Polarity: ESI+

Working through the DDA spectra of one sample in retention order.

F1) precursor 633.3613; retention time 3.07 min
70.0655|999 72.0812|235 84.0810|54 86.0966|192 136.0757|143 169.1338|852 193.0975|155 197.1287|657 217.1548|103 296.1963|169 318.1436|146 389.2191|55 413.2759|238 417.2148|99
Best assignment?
Ion C31H49N6O8+, likely [M+H]+ of C31H48N6O8; structure open.
Possible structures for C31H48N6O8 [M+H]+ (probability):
CC(C)C(NC(=O)C(NC(=O)C(NC(=O)C1CCCN1C(=O)C(Cc1ccc(O)cc1)NC(=O)CN)C(C)C)C(C)C)C(=O)O (in silico) 22%
none of these 78%
Fragment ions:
70.0655 C4H8N+
72.0812 C4H10N+
84.0810 C5H10N+
86.0966 C5H12N+
136.0757 C8H10NO+
169.1338 C9H17N2O+
193.0975 C10H13N2O2+
197.1287 C10H17N2O2+
217.1548 C10H21N2O3+
296.1963 C15H26N3O3+
413.2759 C20H37N4O5+
417.2148 C21H29N4O5+

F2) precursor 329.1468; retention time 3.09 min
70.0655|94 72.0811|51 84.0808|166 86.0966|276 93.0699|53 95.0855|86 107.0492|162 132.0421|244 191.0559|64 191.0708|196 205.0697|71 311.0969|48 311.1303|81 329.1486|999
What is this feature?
Ion formula C16H22N2NaO4+; adduct and structure open. Another ion of the same compound would help confirm this.
Fragment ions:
70.0655 C4H8N+
72.0811 C4H10N+
84.0808 C5H10N+
86.0966 C5H12N+
93.0699 C7H9+
95.0855 C7H11+
107.0492 C7H7O+
132.0421 C6H7NNaO+
191.0559 C8H10NNaO3+•
191.0708 C11H11O3+
329.1486 C16H22N2NaO4+ (precursor)

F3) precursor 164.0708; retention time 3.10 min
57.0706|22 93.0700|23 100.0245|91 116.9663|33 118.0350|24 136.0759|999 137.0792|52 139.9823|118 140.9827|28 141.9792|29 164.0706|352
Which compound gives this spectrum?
Ion formula C9H10NO2+; adduct and structure open. Another ion of the same compound would help confirm this.
Fragment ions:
136.0759 C8H10NO+
164.0706 C9H10NO2+ (precursor)

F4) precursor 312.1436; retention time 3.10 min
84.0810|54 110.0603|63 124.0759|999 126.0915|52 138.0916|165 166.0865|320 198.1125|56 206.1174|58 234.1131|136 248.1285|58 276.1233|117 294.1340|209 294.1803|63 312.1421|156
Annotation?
Ion formula C15H22NO6+; adduct and structure open.
Fragment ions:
84.0810 C5H10N+
110.0603 C6H8NO+
124.0759 C7H10NO+
126.0915 C7H12NO+
138.0916 C8H12NO+
166.0865 C9H12NO2+
198.1125 C10H16NO3+
206.1174 C12H16NO2+
234.1131 C13H16NO3+
248.1285 C14H18NO3+
276.1233 C15H18NO4+
294.1340 C15H20NO5+
312.1421 C15H22NO6+ (precursor)

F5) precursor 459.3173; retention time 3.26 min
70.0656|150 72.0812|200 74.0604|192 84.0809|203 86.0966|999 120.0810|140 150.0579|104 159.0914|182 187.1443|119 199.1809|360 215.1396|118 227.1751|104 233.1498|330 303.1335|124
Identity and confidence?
Ion C22H43N4O6+, likely [M+H]+ of C22H42N4O6; structure open. Class: Polypeptides.
Fragment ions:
70.0656 C4H8N+
72.0812 C4H10N+
74.0604 C3H8NO+
84.0809 C5H10N+
86.0966 C5H12N+
120.0810 C8H10N+
159.0914 C10H11N2+
187.1443 C9H19N2O2+
199.1809 C11H23N2O+
215.1396 C10H19N2O3+
227.1751 C12H23N2O2+
233.1498 C10H21N2O4+

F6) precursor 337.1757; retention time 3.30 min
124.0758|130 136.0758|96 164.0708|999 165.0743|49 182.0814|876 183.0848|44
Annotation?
Ion formula C17H25N2O5+; adduct and structure open. Another ion of the same compound would help confirm this.
Fragment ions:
124.0758 C7H10NO+
136.0758 C8H10NO+
164.0708 C9H10NO2+
182.0814 C9H12NO3+

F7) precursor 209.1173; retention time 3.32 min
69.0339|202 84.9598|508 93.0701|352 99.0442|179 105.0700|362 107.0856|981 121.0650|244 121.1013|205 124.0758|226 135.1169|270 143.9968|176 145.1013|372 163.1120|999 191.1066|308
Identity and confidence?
Ion formula C12H17O3+; adduct and structure open.
Fragment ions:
69.0339 C4H5O+
93.0701 C7H9+
99.0442 C5H7O2+
105.0700 C8H9+
107.0856 C8H11+
121.0650 C8H9O+
121.1013 C9H13+
135.1169 C10H15+
145.1013 C11H13+
163.1120 C11H15O+
191.1066 C12H15O2+

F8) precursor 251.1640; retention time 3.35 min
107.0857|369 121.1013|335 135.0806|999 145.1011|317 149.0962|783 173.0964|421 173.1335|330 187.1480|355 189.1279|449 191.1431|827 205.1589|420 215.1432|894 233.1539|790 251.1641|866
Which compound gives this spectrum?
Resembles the [M+H-H2O]+ spectrum of 5-hydroxyculmorin (CC1(C)C(O)CCC2(C)C3C(O)CC2(C)C(O)C31, m/z 237.1849); the precursor differs by +O -H2. That gives C15H23O3+. Likely change: CH2 oxidized to a carbonyl. The formula is firmer than the structure.
Fragment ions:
107.0857 C8H11+
121.1013 C9H13+
135.0806 C9H11O+
145.1011 C11H13+
149.0962 C10H13O+
173.0964 C12H13O+
173.1335 C13H17+
189.1279 C13H17O+
191.1431 C13H19O+
205.1589 C14H21O+
215.1432 C15H19O+
233.1539 C15H21O2+
251.1641 C15H23O3+ (precursor)

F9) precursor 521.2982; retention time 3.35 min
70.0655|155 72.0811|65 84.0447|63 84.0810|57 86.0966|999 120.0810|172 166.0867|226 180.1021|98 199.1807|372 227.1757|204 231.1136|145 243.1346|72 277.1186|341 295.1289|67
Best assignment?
Ion C26H41N4O7+, likely [M+H]+ of C26H40N4O7; structure open.
Possible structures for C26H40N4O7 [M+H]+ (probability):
CCC(C)C(N)C(=O)NC(C(=O)NC(CCC(=O)O)C(=O)NC(Cc1ccccc1)C(=O)O)C(C)CC (in silico) 11%
CCC(C)C(N)C(=O)NC(CC(C)C)C(=O)NC(CCC(=O)O)C(=O)NC(Cc1ccccc1)C(=O)O (in silico) 4%
CCC(C)C(NC(=O)C(N)CC(C)C)C(=O)NC(CCC(=O)O)C(=O)NC(Cc1ccccc1)C(=O)O (in silico) 4%
none of these 81%
Fragment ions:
70.0655 C4H8N+
72.0811 C4H10N+
84.0447 C4H6NO+
84.0810 C5H10N+
86.0966 C5H12N+
120.0810 C8H10N+
166.0867 C9H12NO2+
180.1021 C10H14NO2+
199.1807 C11H23N2O+
227.1757 C12H23N2O2+
231.1136 C13H15N2O2+
243.1346 C11H19N2O4+
277.1186 C14H17N2O4+
295.1289 C14H19N2O5+

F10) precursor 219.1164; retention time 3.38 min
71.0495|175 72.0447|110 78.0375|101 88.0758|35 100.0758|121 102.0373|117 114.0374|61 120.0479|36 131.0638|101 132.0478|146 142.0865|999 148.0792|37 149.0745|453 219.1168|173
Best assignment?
Ion C9H19N2O2S+, likely [M+H]+ of C9H18N2O2S; structure open.
Possible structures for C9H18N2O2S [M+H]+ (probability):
CC(C)C(=O)NCCC(=O)NCCS (in silico) 16%
N-[3-oxo-3-(2-sulfanylethylamino)propyl]butanamide, CCCC(=O)NCCC(=O)NCCS 8%
none of these 76%
Fragment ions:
71.0495 C4H7O+
72.0447 C3H6NO+
78.0375 C2H8NS+
100.0758 C5H10NO+
102.0373 C4H8NS+
114.0374 C5H8NS+
131.0638 C5H11N2S+
132.0478 C5H10NOS+
142.0865 C7H12NO2+
149.0745 C5H13N2OS+
219.1168 C9H19N2O2S+ (precursor)

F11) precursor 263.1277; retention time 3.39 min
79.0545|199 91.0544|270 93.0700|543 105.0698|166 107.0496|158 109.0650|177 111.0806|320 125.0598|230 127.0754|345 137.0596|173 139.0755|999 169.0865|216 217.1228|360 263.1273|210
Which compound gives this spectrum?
Ion formula C15H19O4+; adduct and structure open.
Fragment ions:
79.0545 C6H7+
91.0544 C7H7+
93.0700 C7H9+
105.0698 C8H9+
107.0496 C7H7O+
109.0650 C7H9O+
111.0806 C7H11O+
125.0598 C7H9O2+
127.0754 C7H11O2+
137.0596 C8H9O2+
139.0755 C8H11O2+
169.0865 C9H13O3+
217.1228 C14H17O2+
263.1273 C15H19O4+ (precursor)

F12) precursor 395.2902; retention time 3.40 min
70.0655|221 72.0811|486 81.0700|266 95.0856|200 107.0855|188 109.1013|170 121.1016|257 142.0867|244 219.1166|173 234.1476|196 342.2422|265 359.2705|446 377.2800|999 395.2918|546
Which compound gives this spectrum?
Ion C22H39N2O4+, likely [M+H]+ of C22H38N2O4; structure open.
Fragment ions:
70.0655 C4H8N+
72.0811 C4H10N+
81.0700 C6H9+
95.0856 C7H11+
107.0855 C8H11+
109.1013 C8H13+
121.1016 C9H13+
142.0867 C7H12NO2+
342.2422 C22H32NO2+
359.2705 C22H35N2O2+
377.2800 C22H37N2O3+
395.2918 C22H39N2O4+ (precursor)

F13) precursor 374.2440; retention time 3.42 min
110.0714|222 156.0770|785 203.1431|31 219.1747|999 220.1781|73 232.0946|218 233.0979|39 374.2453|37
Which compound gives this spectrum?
Ion C21H32N3O3+, likely [M+H]+ of C21H31N3O3; structure open. Class: Carboxylic acids and derivatives.
Possible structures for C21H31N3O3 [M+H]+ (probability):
CC(C)(C)c1cc(CNC(Cc2cnc[nH]2)C(=O)O)cc(C(C)(C)C)c1O (in silico) 20%
none of these 80%
Fragment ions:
110.0714 C5H8N3+
156.0770 C6H10N3O2+
219.1747 C15H23O+
374.2453 C21H32N3O3+ (precursor)

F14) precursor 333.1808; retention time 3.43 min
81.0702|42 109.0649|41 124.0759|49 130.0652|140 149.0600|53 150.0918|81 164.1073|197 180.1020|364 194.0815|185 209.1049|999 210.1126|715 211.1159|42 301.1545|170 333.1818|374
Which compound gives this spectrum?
Best ion formula, uncertain: C18H25N2O4+.
Fragment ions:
81.0702 C6H9+
109.0649 C7H9O+
124.0759 C7H10NO+
130.0652 C9H8N+
149.0600 C9H9O2+
150.0918 C9H12NO+
164.1073 C10H14NO+
180.1020 C10H14NO2+
194.0815 C10H12NO3+
209.1049 C11H15NO3+•
210.1126 C11H16NO3+
301.1545 C17H21N2O3+
333.1818 C18H25N2O4+ (precursor)

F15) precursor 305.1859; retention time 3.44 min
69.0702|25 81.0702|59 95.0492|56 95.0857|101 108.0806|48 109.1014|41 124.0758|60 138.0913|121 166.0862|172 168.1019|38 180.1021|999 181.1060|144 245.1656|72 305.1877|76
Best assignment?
Ion formula C17H25N2O3+; adduct and structure open.
Fragment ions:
81.0702 C6H9+
95.0492 C6H7O+
95.0857 C7H11+
108.0806 C7H10N+
109.1014 C8H13+
124.0758 C7H10NO+
138.0913 C8H12NO+
166.0862 C9H12NO2+
180.1021 C10H14NO2+
245.1656 C15H21N2O+
305.1877 C17H25N2O3+ (precursor)

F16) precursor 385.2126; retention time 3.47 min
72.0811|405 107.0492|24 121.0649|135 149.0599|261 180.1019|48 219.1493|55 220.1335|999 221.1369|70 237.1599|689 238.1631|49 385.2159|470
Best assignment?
Ion formula C22H29N2O4+; adduct and structure open.
Fragment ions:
72.0811 C4H10N+
121.0649 C8H9O+
149.0599 C9H9O2+
180.1019 C10H14NO2+
219.1493 C13H19N2O+
220.1335 C13H18NO2+
237.1599 C13H21N2O2+
385.2159 C22H29N2O4+ (precursor)

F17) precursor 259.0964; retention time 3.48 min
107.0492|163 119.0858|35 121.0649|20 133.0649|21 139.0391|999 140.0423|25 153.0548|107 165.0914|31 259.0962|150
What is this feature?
Ion C15H15O4+, likely [M+H]+ of C15H14O4; structure open.
Possible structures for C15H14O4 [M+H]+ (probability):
Apigeniflavan, Oc1ccc(C2CCc3c(O)cc(O)cc3O2)cc1 13%
5'-Hydroxyequol, Oc1ccc(C2COc3cc(O)cc(O)c3C2)cc1 11%
none of these 76%
Fragment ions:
107.0492 C7H7O+
139.0391 C7H7O3+
153.0548 C8H9O3+
259.0962 C15H15O4+ (precursor)

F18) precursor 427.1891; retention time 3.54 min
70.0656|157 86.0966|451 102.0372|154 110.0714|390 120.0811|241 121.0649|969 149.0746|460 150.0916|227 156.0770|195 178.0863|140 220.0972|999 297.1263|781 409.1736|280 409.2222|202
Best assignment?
Ion C20H31N2O6S+, likely [M+H]+ of C20H30N2O6S; structure open.
Fragment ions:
70.0656 C4H8N+
86.0966 C5H12N+
102.0372 C4H8NS+
120.0811 C8H10N+
121.0649 C8H9O+
149.0746 C5H13N2OS+
150.0916 C9H12NO+
178.0863 C10H12NO2+
220.0972 C12H14NO3+
297.1263 C14H21N2O3S+

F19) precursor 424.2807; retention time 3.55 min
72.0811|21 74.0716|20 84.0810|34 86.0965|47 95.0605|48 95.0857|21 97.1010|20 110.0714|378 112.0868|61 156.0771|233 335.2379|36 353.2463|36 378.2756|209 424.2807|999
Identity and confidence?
Ion C22H38N3O5+, likely [M+H]+ of C22H37N3O5; structure open. Class: Carboxylic acids and derivatives.
Possible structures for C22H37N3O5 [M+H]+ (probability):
O=C(O)CCCCCCCCCCCCCCC(=O)NC(Cc1cnc[nH]1)C(=O)O (in silico) 21%
none of these 79%
Fragment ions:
72.0811 C4H10N+
84.0810 C5H10N+
86.0965 C5H12N+
95.0605 C5H7N2+
95.0857 C7H11+
97.1010 C7H13+
110.0714 C5H8N3+
112.0868 C5H10N3+
156.0771 C6H10N3O2+
378.2756 C21H36N3O3+
424.2807 C22H38N3O5+ (precursor)

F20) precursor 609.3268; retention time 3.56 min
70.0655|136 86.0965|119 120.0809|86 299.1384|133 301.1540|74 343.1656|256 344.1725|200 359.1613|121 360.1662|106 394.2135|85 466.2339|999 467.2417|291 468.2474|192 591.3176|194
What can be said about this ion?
Ion C33H45N4O7+, likely [M+H]+ of C33H44N4O7; structure open.
Fragment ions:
70.0655 C4H8N+
86.0965 C5H12N+
120.0809 C8H10N+
299.1384 C17H19N2O3+
301.1540 C17H21N2O3+
343.1656 C19H23N2O4+
344.1725 C16H26NO7+
359.1613 C19H23N2O5+
394.2135 C23H28N3O3+
466.2339 C26H32N3O5+
468.2474 C26H34N3O5+
591.3176 C33H43N4O6+

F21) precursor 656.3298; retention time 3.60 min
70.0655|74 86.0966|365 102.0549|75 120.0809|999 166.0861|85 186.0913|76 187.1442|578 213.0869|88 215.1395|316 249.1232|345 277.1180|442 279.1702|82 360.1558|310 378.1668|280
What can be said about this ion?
Ion C33H46N5O9+, likely [M+H]+ of C33H45N5O9; structure open.
Possible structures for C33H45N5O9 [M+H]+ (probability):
CCC(C)C(NC(=O)C(NC(=O)C(CCC(=O)O)NC(=O)C(N)Cc1ccccc1)C(C)O)C(=O)NC(Cc1ccccc1)C(=O)O (in silico) 7%
CC(C)CC(NC(=O)C(NC(=O)C(CCC(=O)O)NC(=O)C(N)Cc1ccccc1)C(C)O)C(=O)NC(Cc1ccccc1)C(=O)O (in silico) 6%
none of these 87%
Fragment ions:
70.0655 C4H8N+
86.0966 C5H12N+
102.0549 C4H8NO2+
120.0809 C8H10N+
166.0861 C9H12NO2+
186.0913 C12H12NO+
187.1442 C9H19N2O2+
213.0869 C9H13N2O4+
215.1395 C10H19N2O3+
249.1232 C13H17N2O3+
277.1180 C14H17N2O4+
279.1702 C15H23N2O3+
360.1558 C18H22N3O5+
378.1668 C18H24N3O6+

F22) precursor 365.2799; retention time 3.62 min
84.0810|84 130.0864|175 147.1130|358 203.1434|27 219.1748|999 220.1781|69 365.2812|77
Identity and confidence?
Ion C21H37N2O3+, likely [M+H]+ of C21H36N2O3; structure open. Class: Carboxylic acids and derivatives.
Possible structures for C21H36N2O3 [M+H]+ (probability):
CC(C)(C)c1cc(CNCCCCC(N)C(=O)O)cc(C(C)(C)C)c1O (in silico) 20%
none of these 80%
Fragment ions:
84.0810 C5H10N+
130.0864 C6H12NO2+
147.1130 C6H15N2O2+
219.1748 C15H23O+
365.2812 C21H37N2O3+ (precursor)

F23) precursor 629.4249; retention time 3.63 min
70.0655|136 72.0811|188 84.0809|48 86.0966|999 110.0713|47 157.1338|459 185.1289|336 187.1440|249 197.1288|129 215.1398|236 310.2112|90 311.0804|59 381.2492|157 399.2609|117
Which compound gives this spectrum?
Ion C30H57N6O8+, likely [M+H]+ of C30H56N6O8; structure open.
Fragment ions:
70.0655 C4H8N+
72.0811 C4H10N+
84.0809 C5H10N+
86.0966 C5H12N+
110.0713 C5H8N3+
157.1338 C8H17N2O+
185.1289 C9H17N2O2+
187.1440 C9H19N2O2+
197.1288 C10H17N2O2+
215.1398 C10H19N2O3+
399.2609 C19H35N4O5+

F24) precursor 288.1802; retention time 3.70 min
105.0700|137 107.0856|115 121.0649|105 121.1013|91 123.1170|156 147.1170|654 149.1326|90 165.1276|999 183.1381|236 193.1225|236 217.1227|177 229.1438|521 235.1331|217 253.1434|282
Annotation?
Ion C14H26NO5+, likely [M+NH4]+ of C14H22O5; structure open.
Fragment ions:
105.0700 C8H9+
107.0856 C8H11+
121.0649 C8H9O+
121.1013 C9H13+
123.1170 C9H15+
147.1170 C11H15+
149.1326 C11H17+
165.1276 C11H17O+
183.1381 C11H19O2+
193.1225 C12H17O2+
217.1227 C14H17O2+
229.1438 C12H21O4+
235.1331 C14H19O3+
253.1434 C14H21O4+

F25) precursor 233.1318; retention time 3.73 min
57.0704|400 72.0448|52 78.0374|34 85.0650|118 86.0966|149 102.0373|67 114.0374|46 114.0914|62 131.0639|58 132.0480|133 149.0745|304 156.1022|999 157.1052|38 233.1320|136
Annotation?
Ion C10H21N2O2S+, likely [M+H]+ of C10H20N2O2S; structure open.
Possible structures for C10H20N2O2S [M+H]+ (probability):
CCC(C)C(=O)NCCC(=O)NCCS (in silico) 15%
none of these 85%
Fragment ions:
57.0704 C4H9+
72.0448 C3H6NO+
85.0650 C5H9O+
86.0966 C5H12N+
102.0373 C4H8NS+
114.0374 C5H8NS+
114.0914 C6H12NO+
131.0639 C5H11N2S+
132.0480 C5H10NOS+
149.0745 C5H13N2OS+
156.1022 C8H14NO2+
233.1320 C10H21N2O2S+ (precursor)

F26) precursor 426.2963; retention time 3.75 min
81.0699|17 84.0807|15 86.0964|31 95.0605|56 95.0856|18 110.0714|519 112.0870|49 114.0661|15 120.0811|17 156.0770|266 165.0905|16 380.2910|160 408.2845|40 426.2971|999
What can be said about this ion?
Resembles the [M+H]+ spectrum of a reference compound (CCCCCCCCCCCC(=O)NC(Cc1c[nH]cn1)C(=O)O, m/z 338.2438); the precursor differs by +C4H8O2. That gives C22H39N3O5 ([M+H]+). The link is tentative.
Fragment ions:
81.0699 C6H9+
95.0605 C5H7N2+
95.0856 C7H11+
110.0714 C5H8N3+
112.0870 C5H10N3+
156.0770 C6H10N3O2+
380.2910 C21H38N3O3+
408.2845 C22H38N3O4+
426.2971 C22H40N3O5+ (precursor)

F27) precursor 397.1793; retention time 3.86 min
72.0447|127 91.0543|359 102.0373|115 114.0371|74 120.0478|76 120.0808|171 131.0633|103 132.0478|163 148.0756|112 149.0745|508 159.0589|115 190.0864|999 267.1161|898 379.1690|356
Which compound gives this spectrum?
Ion C19H29N2O5S+, likely [M+H]+ of C19H28N2O5S; structure open.
Possible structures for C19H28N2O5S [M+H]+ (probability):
CC(C)(CO)C(O)C(=O)NCCC(=O)NCCSC(=O)Cc1ccccc1 (in silico) 24%
none of these 76%
Fragment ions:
72.0447 C3H6NO+
91.0543 C7H7+
102.0373 C4H8NS+
114.0371 C5H8NS+
120.0478 C4H10NOS+
120.0808 C8H10N+
131.0633 C5H11N2S+
132.0478 C5H10NOS+
148.0756 C9H10NO+
149.0745 C5H13N2OS+
159.0589 C6H11N2OS+
190.0864 C11H12NO2+
267.1161 C13H19N2O2S+
379.1690 C19H27N2O4S+

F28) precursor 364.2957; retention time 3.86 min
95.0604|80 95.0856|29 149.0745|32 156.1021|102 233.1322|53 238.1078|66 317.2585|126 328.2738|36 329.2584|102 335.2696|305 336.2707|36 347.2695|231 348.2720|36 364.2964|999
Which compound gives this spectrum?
Ion formula C21H38N3O2+; adduct and structure open.
Fragment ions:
95.0604 C5H7N2+
95.0856 C7H11+
156.1021 C8H14NO2+
317.2585 C20H33N2O+
328.2738 C21H34N3+
329.2584 C21H33N2O+
335.2696 C20H35N2O2+
347.2695 C21H35N2O2+
364.2964 C21H38N3O2+ (precursor)

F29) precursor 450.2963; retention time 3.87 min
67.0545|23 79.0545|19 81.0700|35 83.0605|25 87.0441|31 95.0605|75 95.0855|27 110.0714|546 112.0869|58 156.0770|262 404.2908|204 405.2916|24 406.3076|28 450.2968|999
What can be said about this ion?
Ion C24H40N3O5+, likely [M+H]+ of C24H39N3O5; structure open.
Fragment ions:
67.0545 C5H7+
81.0700 C6H9+
83.0605 C4H7N2+
87.0441 C4H7O2+
95.0605 C5H7N2+
95.0855 C7H11+
110.0714 C5H8N3+
112.0869 C5H10N3+
156.0770 C6H10N3O2+
404.2908 C23H38N3O3+
406.3076 C23H40N3O3+
450.2968 C24H40N3O5+ (precursor)

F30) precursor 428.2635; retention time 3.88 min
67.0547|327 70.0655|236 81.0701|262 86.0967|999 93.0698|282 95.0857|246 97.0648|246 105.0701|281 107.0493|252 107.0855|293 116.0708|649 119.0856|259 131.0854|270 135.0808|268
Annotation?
Ion formula C22H38NO7+; adduct and structure open.
Possible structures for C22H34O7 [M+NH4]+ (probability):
Forskolin, C=CC1(C)CC(=O)C2(O)C(C)(O1)C(OC(C)=O)C(O)C1C(C)(C)CCC(O)C12C 20%
none of these 80%
Fragment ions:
67.0547 C5H7+
70.0655 C4H8N+
81.0701 C6H9+
86.0967 C5H12N+
93.0698 C7H9+
95.0857 C7H11+
97.0648 C6H9O+
105.0701 C8H9+
107.0493 C7H7O+
107.0855 C8H11+
116.0708 C5H10NO2+
119.0856 C9H11+
131.0854 C10H11+
135.0808 C9H11O+

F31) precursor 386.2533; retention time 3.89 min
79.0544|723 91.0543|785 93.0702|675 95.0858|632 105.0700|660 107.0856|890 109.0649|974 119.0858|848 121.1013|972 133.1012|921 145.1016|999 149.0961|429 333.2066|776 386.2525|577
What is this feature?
Ion formula C20H36NO6+; adduct and structure open.
Fragment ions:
79.0544 C6H7+
91.0543 C7H7+
93.0702 C7H9+
95.0858 C7H11+
105.0700 C8H9+
107.0856 C8H11+
109.0649 C7H9O+
119.0858 C9H11+
121.1013 C9H13+
133.1012 C10H13+
145.1016 C11H13+
149.0961 C10H13O+
333.2066 C20H29O4+
386.2525 C20H36NO6+ (precursor)

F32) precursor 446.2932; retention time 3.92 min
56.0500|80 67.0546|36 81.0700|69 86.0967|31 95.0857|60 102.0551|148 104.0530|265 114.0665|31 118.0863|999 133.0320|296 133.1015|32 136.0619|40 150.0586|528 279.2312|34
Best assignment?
Ion C23H44NO5S+, likely [M+H]+ of C23H43NO5S; structure open.
Fragment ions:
56.0500 C3H6N+
81.0700 C6H9+
95.0857 C7H11+
102.0551 C4H8NO2+
104.0530 C4H10NS+
118.0863 C5H12NO2+
133.0320 C5H9O2S+
150.0586 C5H12NO2S+

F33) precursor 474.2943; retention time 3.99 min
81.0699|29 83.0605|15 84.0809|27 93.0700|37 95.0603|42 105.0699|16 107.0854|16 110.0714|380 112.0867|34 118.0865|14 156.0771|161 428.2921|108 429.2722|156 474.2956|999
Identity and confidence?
Ion formula C26H40N3O5+; adduct and structure open.
Fragment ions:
81.0699 C6H9+
83.0605 C4H7N2+
84.0809 C5H10N+
93.0700 C7H9+
95.0603 C5H7N2+
105.0699 C8H9+
107.0854 C8H11+
110.0714 C5H8N3+
112.0867 C5H10N3+
156.0771 C6H10N3O2+
428.2921 C25H38N3O3+
474.2956 C26H40N3O5+ (precursor)
